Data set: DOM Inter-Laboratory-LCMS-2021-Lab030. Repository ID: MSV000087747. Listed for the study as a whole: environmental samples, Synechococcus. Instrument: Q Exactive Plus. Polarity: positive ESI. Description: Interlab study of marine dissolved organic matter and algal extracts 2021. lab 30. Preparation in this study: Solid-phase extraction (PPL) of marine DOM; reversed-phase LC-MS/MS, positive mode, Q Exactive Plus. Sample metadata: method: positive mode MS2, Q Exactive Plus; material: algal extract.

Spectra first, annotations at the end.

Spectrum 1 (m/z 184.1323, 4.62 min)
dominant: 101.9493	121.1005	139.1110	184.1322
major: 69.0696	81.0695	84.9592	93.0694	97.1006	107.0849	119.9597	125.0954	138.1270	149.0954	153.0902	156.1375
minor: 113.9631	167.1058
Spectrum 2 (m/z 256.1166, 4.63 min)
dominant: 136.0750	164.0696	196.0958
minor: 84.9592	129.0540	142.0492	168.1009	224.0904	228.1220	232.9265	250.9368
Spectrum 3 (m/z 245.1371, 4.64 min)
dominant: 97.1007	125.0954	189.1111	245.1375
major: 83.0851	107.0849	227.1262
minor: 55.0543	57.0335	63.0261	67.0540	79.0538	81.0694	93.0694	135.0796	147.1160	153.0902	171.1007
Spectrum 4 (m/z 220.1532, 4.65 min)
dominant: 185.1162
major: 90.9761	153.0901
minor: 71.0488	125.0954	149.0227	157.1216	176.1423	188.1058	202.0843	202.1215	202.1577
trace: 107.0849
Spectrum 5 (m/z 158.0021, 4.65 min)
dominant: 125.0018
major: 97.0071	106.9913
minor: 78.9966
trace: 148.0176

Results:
1 (184.1323): Composition C10H18NO2+; not identified further.
Peaks:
- m/z 69.0696 C5H9+
- m/z 81.0695 C6H9+
- m/z 93.0694 C7H9+
- m/z 97.1006 C7H13+
- m/z 107.0849 C8H11+
- m/z 121.1005 C9H13+
- m/z 125.0954 C8H13O+
- m/z 138.1270 C9H16N+
- m/z 139.1110 C9H15O+
- m/z 149.0954 C10H13O+
- m/z 153.0902 C9H13O2+
- m/z 156.1375 C9H18NO+
- m/z 167.1058 C10H15O2+
- m/z 184.1322 C10H18NO2+ (precursor)
2 (256.1166): Composition C12H18NO5+; not identified further. Likely class: Carboxylic acids and derivatives.
Peaks:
- m/z 129.0540 C6H9O3+
- m/z 136.0750 C8H10NO+
- m/z 142.0492 C6H8NO3+
- m/z 164.0696 C9H10NO2+
- m/z 168.1009 C9H14NO2+
- m/z 196.0958 C10H14NO3+
- m/z 224.0904 C11H14NO4+
- m/z 228.1220 C11H18NO4+
3 (245.1371): Level 3: related to the [M+H]+ ion of Diethyl 2-methyl-3-oxosuccinate, CCOC(=O)C(=O)C(C)C(=O)OCC, with +C3H6 (+42.0470 Da). Likely C12H20O5, observed as [M+H]+. Treat the relationship as a lead only.
Peaks:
- m/z 55.0543 C4H7+
- m/z 57.0335 C3H5O+
- m/z 67.0540 C5H7+
- m/z 79.0538 C6H7+
- m/z 81.0694 C6H9+
- m/z 83.0851 C6H11+
- m/z 93.0694 C7H9+
- m/z 97.1007 C7H13+
- m/z 107.0849 C8H11+
- m/z 125.0954 C8H13O+
- m/z 135.0796 C9H11O+
- m/z 153.0902 C9H13O2+
- m/z 171.1007 C9H15O3+
- m/z 189.1111 C9H17O4+
- m/z 245.1375 C12H21O5+ (precursor)
4 (220.1532): Ion C10H22NO4+, likely [M+NH4]+ of C10H18O4; structure open.
Peaks:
- m/z 71.0488 C4H7O+
- m/z 107.0849 C8H11+
- m/z 125.0954 C8H13O+
- m/z 153.0901 C9H13O2+
- m/z 157.1216 C9H17O2+
- m/z 185.1162 C10H17O3+
5 (158.0021): No confident match or formula.
